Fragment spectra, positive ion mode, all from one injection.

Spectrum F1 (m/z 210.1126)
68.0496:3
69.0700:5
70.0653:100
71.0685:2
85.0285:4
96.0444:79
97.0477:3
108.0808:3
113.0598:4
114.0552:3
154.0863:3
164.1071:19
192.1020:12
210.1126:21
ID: The ion is C11H16NO3+. Retention 143 s.
Peaks:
  69.0700 C5H9+
  70.0653 C4H8N+
  85.0285 C4H5O2+
  96.0444 C5H6NO+
  113.0598 C6H9O2+
  164.1071 C10H14NO+
  192.1020 C11H14NO2+
  210.1126 C11H16NO3+ (precursor)

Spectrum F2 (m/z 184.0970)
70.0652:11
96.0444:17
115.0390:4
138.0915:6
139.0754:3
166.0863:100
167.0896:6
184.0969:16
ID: C9H14NO3+; most likely C9H13NO3 as [M+H]+. No structure assigned. Retention 143 s.
Peaks:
  70.0652 C4H8N+
  96.0444 C5H6NO+
  115.0390 C5H7O3+
  138.0915 C8H12NO+
  166.0863 C9H12NO2+
  184.0969 C9H14NO3+ (precursor)
Possible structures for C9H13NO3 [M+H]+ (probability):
  3-Aipta, CC(=O)C1=C(O)C(C(C)C)NC1=O (0.16)
  none of these (0.84)

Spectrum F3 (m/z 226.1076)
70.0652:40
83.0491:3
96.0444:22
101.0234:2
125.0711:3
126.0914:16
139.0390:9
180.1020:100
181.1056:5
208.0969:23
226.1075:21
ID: C11H16NO4+; most likely C11H15NO4 as [M+H]+. No structure assigned. Likely class: Carboxylic acids and derivatives. Retention 148 s.
Peaks:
  70.0652 C4H8N+
  96.0444 C5H6NO+
  126.0914 C7H12NO+
  139.0390 C7H7O3+
  180.1020 C10H14NO2+
  208.0969 C11H14NO3+
  226.1075 C11H16NO4+ (precursor)

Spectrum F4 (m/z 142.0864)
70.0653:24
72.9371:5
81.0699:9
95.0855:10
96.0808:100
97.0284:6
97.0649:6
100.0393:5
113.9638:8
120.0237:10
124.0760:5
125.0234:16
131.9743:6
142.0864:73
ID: The ion is C7H12NO2+. Retention 149 s.
Peaks:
  70.0653 C4H8N+
  81.0699 C6H9+
  96.0808 C6H10N+
  97.0284 C5H5O2+
  97.0649 C6H9O+
  100.0393 C4H6NO2+
  124.0760 C7H10NO+
  142.0864 C7H12NO2+ (precursor)

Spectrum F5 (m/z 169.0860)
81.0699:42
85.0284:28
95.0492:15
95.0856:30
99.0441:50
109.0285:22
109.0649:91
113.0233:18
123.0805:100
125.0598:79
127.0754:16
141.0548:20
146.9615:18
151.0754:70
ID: The ion is C9H13O3+. Retention 150 s.
Peaks:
  81.0699 C6H9+
  85.0284 C4H5O2+
  95.0492 C6H7O+
  95.0856 C7H11+
  99.0441 C5H7O2+
  109.0285 C6H5O2+
  109.0649 C7H9O+
  113.0233 C5H5O3+
  123.0805 C8H11O+
  125.0598 C7H9O2+
  127.0754 C7H11O2+
  141.0548 C7H9O3+
  151.0754 C9H11O2+

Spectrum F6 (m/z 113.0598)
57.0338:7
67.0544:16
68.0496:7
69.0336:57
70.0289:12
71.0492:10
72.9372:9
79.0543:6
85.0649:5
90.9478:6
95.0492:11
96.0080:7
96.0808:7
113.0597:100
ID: The ion is C6H9O2+. Retention 150 s.
Peaks:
  57.0338 C3H5O+
  67.0544 C5H7+
  69.0336 C4H5O+
  71.0492 C4H7O+
  85.0649 C5H9O+
  95.0492 C6H7O+
  113.0597 C6H9O2+ (precursor)
Possible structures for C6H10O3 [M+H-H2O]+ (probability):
  (Hydroxyethyl)methacrylate, C=C(C)C(=O)OCCO (0.14)
  none of these (0.86)

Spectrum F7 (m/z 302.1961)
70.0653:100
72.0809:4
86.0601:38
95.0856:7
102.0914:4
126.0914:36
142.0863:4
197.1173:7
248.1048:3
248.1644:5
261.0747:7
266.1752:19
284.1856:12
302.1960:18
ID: The ion is C15H28NO5+. Retention 151 s.
Peaks:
  70.0653 C4H8N+
  72.0809 C4H10N+
  86.0601 C4H8NO+
  95.0856 C7H11+
  126.0914 C7H12NO+
  197.1173 C11H17O3+
  248.1644 C15H22NO2+
  266.1752 C15H24NO3+
  284.1856 C15H26NO4+
  302.1960 C15H28NO5+ (precursor)

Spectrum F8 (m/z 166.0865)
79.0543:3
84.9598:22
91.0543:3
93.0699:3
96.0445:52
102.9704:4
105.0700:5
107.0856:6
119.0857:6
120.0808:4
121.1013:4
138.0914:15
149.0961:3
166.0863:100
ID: The ion is C9H12NO2+. Retention 152 s.
Peaks:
  79.0543 C6H7+
  91.0543 C7H7+
  93.0699 C7H9+
  96.0445 C5H6NO+
  105.0700 C8H9+
  107.0856 C8H11+
  120.0808 C8H10N+
  138.0914 C8H12NO+
  166.0863 C9H12NO2+ (precursor)

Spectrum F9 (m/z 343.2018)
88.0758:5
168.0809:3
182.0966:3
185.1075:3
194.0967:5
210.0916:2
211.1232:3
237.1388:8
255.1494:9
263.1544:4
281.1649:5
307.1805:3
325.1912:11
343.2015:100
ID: C20H27N2O3+; most likely C20H26N2O3 as [M+H]+. No structure assigned. Retention 153 s.
Peaks:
  88.0758 C4H10NO+
  168.0809 C12H10N+
  182.0966 C13H12N+
  185.1075 C12H13N2+
  194.0967 C14H12N+
  210.0916 C14H12NO+
  211.1232 C14H15N2+
  237.1388 C16H17N2+
  255.1494 C16H19N2O+
  263.1544 C18H19N2+
  281.1649 C18H21N2O+
  307.1805 C20H23N2O+
  325.1912 C20H25N2O2+
  343.2015 C20H27N2O3+ (precursor)

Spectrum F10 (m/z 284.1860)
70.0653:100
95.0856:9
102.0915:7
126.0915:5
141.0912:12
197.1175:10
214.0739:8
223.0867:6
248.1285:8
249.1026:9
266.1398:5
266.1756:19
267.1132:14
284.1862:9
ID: C15H25NO4, [M+H]+: *N1C=CCC1 with * = one 11:1;O3 acyl chain or an isomer (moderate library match). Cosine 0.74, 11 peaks. Retention 153 s.
Peaks:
  70.0653 C4H8N+
  95.0856 C7H11+
  126.0915 C7H12NO+
  141.0912 C8H13O2+
  197.1175 C11H17O3+
  266.1756 C15H24NO3+
  284.1862 C15H26NO4+ (precursor)

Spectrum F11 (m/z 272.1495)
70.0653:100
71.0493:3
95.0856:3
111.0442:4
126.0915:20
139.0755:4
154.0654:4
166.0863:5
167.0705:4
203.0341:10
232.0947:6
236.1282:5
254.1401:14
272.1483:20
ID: C13H22NO5+; most likely C13H21NO5 as [M+H]+. No structure assigned. Retention 153 s.
Peaks:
  70.0653 C4H8N+
  126.0915 C7H12NO+
  166.0863 C9H12NO2+
  167.0705 C9H11O3+
  236.1282 C13H18NO3+
  272.1483 C13H22NO5+ (precursor)

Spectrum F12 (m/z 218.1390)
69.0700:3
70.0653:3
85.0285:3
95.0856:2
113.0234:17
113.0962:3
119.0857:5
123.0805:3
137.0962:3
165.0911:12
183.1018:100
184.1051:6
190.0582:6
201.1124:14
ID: C10H20NO4+; most likely C10H16O4 as [M+NH4]+. No structure assigned. Retention 154 s.
Peaks:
  113.0234 C5H5O3+
  119.0857 C9H11+
  165.0911 C10H13O2+
  183.1018 C10H15O3+
  201.1124 C10H17O4+

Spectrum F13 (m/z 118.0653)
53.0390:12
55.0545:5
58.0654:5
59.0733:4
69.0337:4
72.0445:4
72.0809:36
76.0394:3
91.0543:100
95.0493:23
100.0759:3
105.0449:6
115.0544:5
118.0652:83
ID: The ion is C8H8N+. Retention 155 s.
Peaks:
  53.0390 C4H5+
  91.0543 C7H7+
  118.0652 C8H8N+ (precursor)

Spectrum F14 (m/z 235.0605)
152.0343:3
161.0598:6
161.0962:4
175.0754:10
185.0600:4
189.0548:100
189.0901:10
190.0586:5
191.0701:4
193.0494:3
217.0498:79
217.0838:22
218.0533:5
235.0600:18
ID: The ion is C12H11O5+. Retention 156 s.
Peaks:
  161.0598 C10H9O2+
  189.0548 C11H9O3+
  217.0498 C12H9O4+
  235.0600 C12H11O5+ (precursor)

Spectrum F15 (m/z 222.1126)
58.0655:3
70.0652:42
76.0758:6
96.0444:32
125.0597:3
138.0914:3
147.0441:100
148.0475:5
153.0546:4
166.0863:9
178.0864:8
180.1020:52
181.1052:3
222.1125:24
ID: The ion is C12H16NO3+. Retention 158 s.
Peaks:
  70.0652 C4H8N+
  76.0758 C3H10NO+
  96.0444 C5H6NO+
  147.0441 C9H7O2+
  153.0546 C8H9O3+
  166.0863 C9H12NO2+
  178.0864 C10H12NO2+
  180.1020 C10H14NO2+
  222.1125 C12H16NO3+ (precursor)

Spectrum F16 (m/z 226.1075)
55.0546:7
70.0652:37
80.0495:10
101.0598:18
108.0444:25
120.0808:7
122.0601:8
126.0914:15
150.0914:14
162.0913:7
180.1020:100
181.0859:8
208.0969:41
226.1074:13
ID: C11H16NO4+; most likely C11H15NO4 as [M+H]+. No structure assigned. Retention 159 s.
Peaks:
  55.0546 C4H7+
  70.0652 C4H8N+
  80.0495 C5H6N+
  101.0598 C5H9O2+
  108.0444 C6H6NO+
  120.0808 C8H10N+
  122.0601 C7H8NO+
  126.0914 C7H12NO+
  150.0914 C9H12NO+
  162.0913 C10H12NO+
  180.1020 C10H14NO2+
  181.0859 C10H13O3+
  208.0969 C11H14NO3+
  226.1074 C11H16NO4+ (precursor)
Possible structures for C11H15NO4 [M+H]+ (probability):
  5-[2-formyl-5-(hydroxymethyl)pyrrol-1-yl]pentanoic acid, O=Cc1ccc(CO)n1CCCCC(=O)O (in silico) (0.11)
  none of these (0.89)

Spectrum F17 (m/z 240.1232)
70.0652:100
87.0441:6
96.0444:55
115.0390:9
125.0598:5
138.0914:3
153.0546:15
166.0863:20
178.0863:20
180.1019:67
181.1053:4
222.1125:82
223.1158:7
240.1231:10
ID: The ion is C12H18NO4+. Retention 160 s.
Peaks:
  70.0652 C4H8N+
  87.0441 C4H7O2+
  96.0444 C5H6NO+
  115.0390 C5H7O3+
  125.0598 C7H9O2+
  153.0546 C8H9O3+
  166.0863 C9H12NO2+
  178.0863 C10H12NO2+
  180.1019 C10H14NO2+
  222.1125 C12H16NO3+
  240.1231 C12H18NO4+ (precursor)

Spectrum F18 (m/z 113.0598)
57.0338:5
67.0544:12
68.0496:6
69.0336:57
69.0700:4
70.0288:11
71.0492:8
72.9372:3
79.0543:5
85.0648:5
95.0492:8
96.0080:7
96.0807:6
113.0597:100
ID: The ion is C6H9O2+. Retention 163 s.
Peaks:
  57.0338 C3H5O+
  67.0544 C5H7+
  69.0336 C4H5O+
  69.0700 C5H9+
  71.0492 C4H7O+
  85.0648 C5H9O+
  95.0492 C6H7O+
  113.0597 C6H9O2+ (precursor)
Possible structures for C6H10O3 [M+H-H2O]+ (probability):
  (Hydroxyethyl)methacrylate, C=C(C)C(=O)OCCO (0.14)
  none of these (0.86)

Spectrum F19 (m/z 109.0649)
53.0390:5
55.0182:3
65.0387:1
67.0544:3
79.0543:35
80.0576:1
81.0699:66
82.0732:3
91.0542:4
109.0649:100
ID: The ion is C7H9O+. Retention 163 s.
Peaks:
  53.0390 C4H5+
  55.0182 C3H3O+
  67.0544 C5H7+
  79.0543 C6H7+
  81.0699 C6H9+
  91.0542 C7H7+
  109.0649 C7H9O+ (precursor)

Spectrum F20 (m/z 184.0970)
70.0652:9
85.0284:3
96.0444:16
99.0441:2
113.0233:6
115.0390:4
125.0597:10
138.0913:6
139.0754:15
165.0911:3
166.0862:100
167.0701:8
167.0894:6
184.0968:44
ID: C9H14NO3+; most likely C9H13NO3 as [M+H]+. No structure assigned. Retention 163 s.
Peaks:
  70.0652 C4H8N+
  96.0444 C5H6NO+
  113.0233 C5H5O3+
  115.0390 C5H7O3+
  125.0597 C7H9O2+
  138.0913 C8H12NO+
  139.0754 C8H11O2+
  166.0862 C9H12NO2+
  167.0701 C9H11O3+
  184.0968 C9H14NO3+ (precursor)
Possible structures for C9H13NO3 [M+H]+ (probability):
  3-Aipta, CC(=O)C1=C(O)C(C(C)C)NC1=O (0.16)
  none of these (0.84)

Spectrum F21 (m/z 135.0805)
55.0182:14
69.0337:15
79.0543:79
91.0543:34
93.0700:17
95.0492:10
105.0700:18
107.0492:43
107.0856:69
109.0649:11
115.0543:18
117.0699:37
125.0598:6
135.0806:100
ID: The ion is C9H11O+. Retention 165 s.
Peaks:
  55.0182 C3H3O+
  69.0337 C4H5O+
  79.0543 C6H7+
  91.0543 C7H7+
  93.0700 C7H9+
  95.0492 C6H7O+
  105.0700 C8H9+
  107.0492 C7H7O+
  107.0856 C8H11+
  109.0649 C7H9O+
  117.0699 C9H9+
  135.0806 C9H11O+ (precursor)

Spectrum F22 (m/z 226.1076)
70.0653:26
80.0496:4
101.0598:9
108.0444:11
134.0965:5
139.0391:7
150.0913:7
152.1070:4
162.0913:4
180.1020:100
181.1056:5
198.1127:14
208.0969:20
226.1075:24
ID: The ion is C11H16NO4+. Retention 170 s.
Peaks:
  70.0653 C4H8N+
  101.0598 C5H9O2+
  108.0444 C6H6NO+
  134.0965 C9H12N+
  139.0391 C7H7O3+
  150.0913 C9H12NO+
  152.1070 C9H14NO+
  180.1020 C10H14NO2+
  198.1127 C10H16NO3+
  208.0969 C11H14NO3+
  226.1075 C11H16NO4+ (precursor)

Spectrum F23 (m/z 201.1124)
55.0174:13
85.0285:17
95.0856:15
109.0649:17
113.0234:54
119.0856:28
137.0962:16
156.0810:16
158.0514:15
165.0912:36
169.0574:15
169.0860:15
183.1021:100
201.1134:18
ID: Formula only (level 4): ion C10H17O4+; adduct uncertain. Retention 170 s.
Peaks:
  55.0174 C3H3O+
  85.0285 C4H5O2+
  95.0856 C7H11+
  109.0649 C7H9O+
  113.0234 C5H5O3+
  119.0856 C9H11+
  137.0962 C9H13O+
  165.0912 C10H13O2+
  169.0860 C9H13O3+
  183.1021 C10H15O3+
  201.1134 C10H17O4+ (precursor)

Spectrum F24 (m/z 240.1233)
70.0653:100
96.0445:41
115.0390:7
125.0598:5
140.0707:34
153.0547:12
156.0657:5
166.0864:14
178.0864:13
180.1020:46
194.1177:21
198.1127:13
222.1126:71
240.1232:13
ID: C12H18NO4+; most likely C12H17NO4 as [M+H]+. No structure assigned. Retention 171 s.
Peaks:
  70.0653 C4H8N+
  96.0445 C5H6NO+
  115.0390 C5H7O3+
  125.0598 C7H9O2+
  140.0707 C7H10NO2+
  153.0547 C8H9O3+
  156.0657 C7H10NO3+
  166.0864 C9H12NO2+
  178.0864 C10H12NO2+
  180.1020 C10H14NO2+
  194.1177 C11H16NO2+
  198.1127 C10H16NO3+
  222.1126 C12H16NO3+
  240.1232 C12H18NO4+ (precursor)

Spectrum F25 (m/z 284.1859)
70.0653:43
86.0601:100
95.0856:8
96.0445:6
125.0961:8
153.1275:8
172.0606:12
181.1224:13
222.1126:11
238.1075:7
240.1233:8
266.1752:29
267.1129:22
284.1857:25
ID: The ion is C15H26NO4+. Retention 172 s.
Peaks:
  70.0653 C4H8N+
  86.0601 C4H8NO+
  95.0856 C7H11+
  96.0445 C5H6NO+
  125.0961 C8H13O+
  153.1275 C10H17O+
  172.0606 C7H10NO4+
  181.1224 C11H17O2+
  222.1126 C12H16NO3+
  240.1233 C12H18NO4+
  266.1752 C15H24NO3+
  284.1857 C15H26NO4+ (precursor)

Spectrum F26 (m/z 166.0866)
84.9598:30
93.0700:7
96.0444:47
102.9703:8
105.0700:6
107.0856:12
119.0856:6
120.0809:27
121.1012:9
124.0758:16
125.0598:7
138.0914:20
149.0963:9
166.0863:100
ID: The ion is C9H12NO2+. Retention 173 s.
Peaks:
  93.0700 C7H9+
  96.0444 C5H6NO+
  105.0700 C8H9+
  107.0856 C8H11+
  120.0809 C8H10N+
  124.0758 C7H10NO+
  125.0598 C7H9O2+
  138.0914 C8H12NO+
  166.0863 C9H12NO2+ (precursor)

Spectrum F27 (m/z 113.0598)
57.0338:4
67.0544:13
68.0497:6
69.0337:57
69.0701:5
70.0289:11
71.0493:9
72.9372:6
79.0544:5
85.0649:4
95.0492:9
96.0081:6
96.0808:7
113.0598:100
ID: The ion is C6H9O2+. May be an in-source fragment. Retention 174 s.
Peaks:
  57.0338 C3H5O+
  67.0544 C5H7+
  69.0337 C4H5O+
  69.0701 C5H9+
  71.0493 C4H7O+
  85.0649 C5H9O+
  95.0492 C6H7O+
  113.0598 C6H9O2+ (precursor)

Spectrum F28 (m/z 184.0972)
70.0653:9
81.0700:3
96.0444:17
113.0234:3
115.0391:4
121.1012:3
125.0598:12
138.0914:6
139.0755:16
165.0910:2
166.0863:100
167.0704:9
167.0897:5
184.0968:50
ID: C9H14NO3+; most likely C9H13NO3 as [M+H]+. No structure assigned. Retention 174 s.
Peaks:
  70.0653 C4H8N+
  96.0444 C5H6NO+
  115.0391 C5H7O3+
  125.0598 C7H9O2+
  138.0914 C8H12NO+
  139.0755 C8H11O2+
  166.0863 C9H12NO2+
  167.0704 C9H11O3+
  184.0968 C9H14NO3+ (precursor)
Possible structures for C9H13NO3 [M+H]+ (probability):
  3-Aipta, CC(=O)C1=C(O)C(C(C)C)NC1=O (0.16)
  none of these (0.84)

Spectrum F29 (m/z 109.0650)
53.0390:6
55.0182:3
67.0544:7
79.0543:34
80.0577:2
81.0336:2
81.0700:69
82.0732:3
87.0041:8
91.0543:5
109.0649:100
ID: The ion is C7H9O+. Retention 174 s.
Peaks:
  53.0390 C4H5+
  55.0182 C3H3O+
  67.0544 C5H7+
  79.0543 C6H7+
  81.0700 C6H9+
  91.0543 C7H7+
  109.0649 C7H9O+ (precursor)

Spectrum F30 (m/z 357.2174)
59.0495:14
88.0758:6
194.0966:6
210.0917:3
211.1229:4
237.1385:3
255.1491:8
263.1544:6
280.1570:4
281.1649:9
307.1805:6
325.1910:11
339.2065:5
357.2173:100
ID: C21H29N2O3+; most likely C21H28N2O3 as [M+H]+. No structure assigned. Retention 174 s.
Peaks:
  59.0495 C3H7O+
  88.0758 C4H10NO+
  194.0966 C14H12N+
  210.0917 C14H12NO+
  211.1229 C14H15N2+
  237.1385 C16H17N2+
  255.1491 C16H19N2O+
  263.1544 C18H19N2+
  280.1570 C18H20N2O+•
  281.1649 C18H21N2O+
  307.1805 C20H23N2O+
  325.1910 C20H25N2O2+
  339.2065 C21H27N2O2+
  357.2173 C21H29N2O3+ (precursor)

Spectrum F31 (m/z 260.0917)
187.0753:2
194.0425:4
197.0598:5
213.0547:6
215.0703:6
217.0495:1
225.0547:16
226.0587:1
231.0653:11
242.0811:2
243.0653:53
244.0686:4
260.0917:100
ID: The ion is C14H14NO4+. Retention 175 s.
Peaks:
  197.0598 C13H9O2+
  213.0547 C13H9O3+
  215.0703 C13H11O3+
  225.0547 C14H9O3+
  231.0653 C13H11O4+
  243.0653 C14H11O4+
  260.0917 C14H14NO4+ (precursor)

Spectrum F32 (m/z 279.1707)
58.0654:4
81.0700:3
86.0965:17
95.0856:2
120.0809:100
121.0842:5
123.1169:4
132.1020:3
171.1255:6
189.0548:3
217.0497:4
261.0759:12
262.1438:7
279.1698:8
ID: C15H23N2O3+; most likely C15H22N2O3 as [M+H]+. No structure assigned. Likely class: Carboxylic acids and derivatives. Retention 176 s.
Peaks:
  86.0965 C5H12N+
  120.0809 C8H10N+
  262.1438 C15H20NO3+
  279.1698 C15H23N2O3+ (precursor)

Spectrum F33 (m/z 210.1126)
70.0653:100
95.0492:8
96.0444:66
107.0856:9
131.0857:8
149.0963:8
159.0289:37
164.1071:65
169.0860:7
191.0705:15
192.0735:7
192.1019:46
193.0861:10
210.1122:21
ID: C11H16NO3+; most likely C11H15NO3 as [M+H]+. No structure assigned. Retention 179 s.
Peaks:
  70.0653 C4H8N+
  95.0492 C6H7O+
  96.0444 C5H6NO+
  107.0856 C8H11+
  131.0857 C10H11+
  149.0963 C10H13O+
  164.1071 C10H14NO+
  169.0860 C9H13O3+
  192.1019 C11H14NO2+
  193.0861 C11H13O3+
  210.1122 C11H16NO3+ (precursor)

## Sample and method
Species named by the depositors: Alternaria
MS platform: Q Exactive
Method: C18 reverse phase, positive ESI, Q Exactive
Extract: ethyl acetate
Time: 3 weeks
Material: fungal culture extract
Title: Chemical and Genetic Fungal Diversity
